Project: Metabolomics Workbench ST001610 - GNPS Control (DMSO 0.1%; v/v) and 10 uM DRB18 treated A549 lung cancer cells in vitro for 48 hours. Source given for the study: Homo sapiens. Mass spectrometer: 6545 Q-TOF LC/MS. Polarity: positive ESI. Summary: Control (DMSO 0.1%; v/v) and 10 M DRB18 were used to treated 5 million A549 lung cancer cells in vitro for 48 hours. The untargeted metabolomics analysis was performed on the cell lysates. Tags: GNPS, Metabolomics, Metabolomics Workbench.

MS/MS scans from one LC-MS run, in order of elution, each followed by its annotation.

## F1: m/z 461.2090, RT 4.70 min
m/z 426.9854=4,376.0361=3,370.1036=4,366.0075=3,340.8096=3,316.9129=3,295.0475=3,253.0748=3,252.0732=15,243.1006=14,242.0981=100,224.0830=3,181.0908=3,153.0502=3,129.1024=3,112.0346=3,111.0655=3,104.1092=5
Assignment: Composition C18H34N2NaO10+; not identified further.
Fragment ions: 242.0981 = C9H17NNaO5+

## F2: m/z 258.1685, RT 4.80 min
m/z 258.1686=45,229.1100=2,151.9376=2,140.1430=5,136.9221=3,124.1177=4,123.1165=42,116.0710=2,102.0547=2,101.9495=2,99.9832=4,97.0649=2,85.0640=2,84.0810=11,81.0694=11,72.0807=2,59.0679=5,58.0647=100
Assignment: Ion C13H24NO4+, likely [M+H]+ of C13H23NO4; structure open.
Fragment ions: 58.0647 = C3H8N+; 81.0694 = C6H9+; 84.0810 = C5H10N+; 123.1165 = C9H15+; 140.1430 = C9H18N+; 258.1686 = C13H24NO4+ (precursor)
Structure candidates for C13H23NO4 [M+H]+, most likely first: 4-oxo-4-(2,2,6,6-tetramethylpiperidin-4-yl)oxybutanoic acid, CC1(C)CC(OC(=O)CCC(=O)O)CC(C)(C)N1: 0.39; COC(=O)CC(=O)OC1CC(C)(C)NC(C)(C)C1: 0.07; something else: 0.54

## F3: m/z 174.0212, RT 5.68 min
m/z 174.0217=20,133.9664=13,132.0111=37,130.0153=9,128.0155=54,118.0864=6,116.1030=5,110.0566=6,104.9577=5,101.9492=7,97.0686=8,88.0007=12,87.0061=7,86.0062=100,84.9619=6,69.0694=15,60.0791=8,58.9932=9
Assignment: Ion C6H8NO3S+, likely [M+H]+ of C6H7NO3S; structure open.
Fragment ions: 86.0062 = C3H4NS+ (loss of C3H4O3); 128.0155 = C5H6NOS+ (loss of CH2O2); 132.0111 = C4H6NO2S+ (loss of C2H2O); 174.0217 = C6H8NO3S+ (precursor)

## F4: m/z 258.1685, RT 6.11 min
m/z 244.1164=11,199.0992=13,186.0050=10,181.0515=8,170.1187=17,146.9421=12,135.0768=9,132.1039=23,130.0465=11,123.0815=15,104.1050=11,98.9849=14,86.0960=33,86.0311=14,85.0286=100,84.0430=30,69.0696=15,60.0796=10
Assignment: Composition C13H24NO4+; not identified further.
Fragment ions: 60.0796 = C3H10N+; 69.0696 = C5H9+; 85.0286 = C4H5O2+; 86.0960 = C5H12N+; 123.0815 = C8H11O+; 170.1187 = C9H16NO2+ (loss of C4H8O2)

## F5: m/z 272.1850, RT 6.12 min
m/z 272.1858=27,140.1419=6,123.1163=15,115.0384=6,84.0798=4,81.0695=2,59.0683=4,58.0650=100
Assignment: Ion C14H26NO4+, likely [M+H]+ of C14H25NO4; structure open. Likely class: Fatty Acyls.
Fragment ions: 58.0650 = C3H8N+; 84.0798 = C5H10N+; 115.0384 = C5H7O3+; 123.1163 = C9H15+; 272.1858 = C14H26NO4+ (precursor)
Structure candidates for C14H25NO4 [M+H]+, most likely first: COC(=O)CCC(=O)OC1CC(C)(C)NC(C)(C)C1: 0.25; CC1(C)CC(OC(=O)CCCC(=O)O)CC(C)(C)N1: 0.23; CC(CC(=O)OC1CC(C)(C)NC(C)(C)C1)C(=O)O: 0.04; something else: 0.48
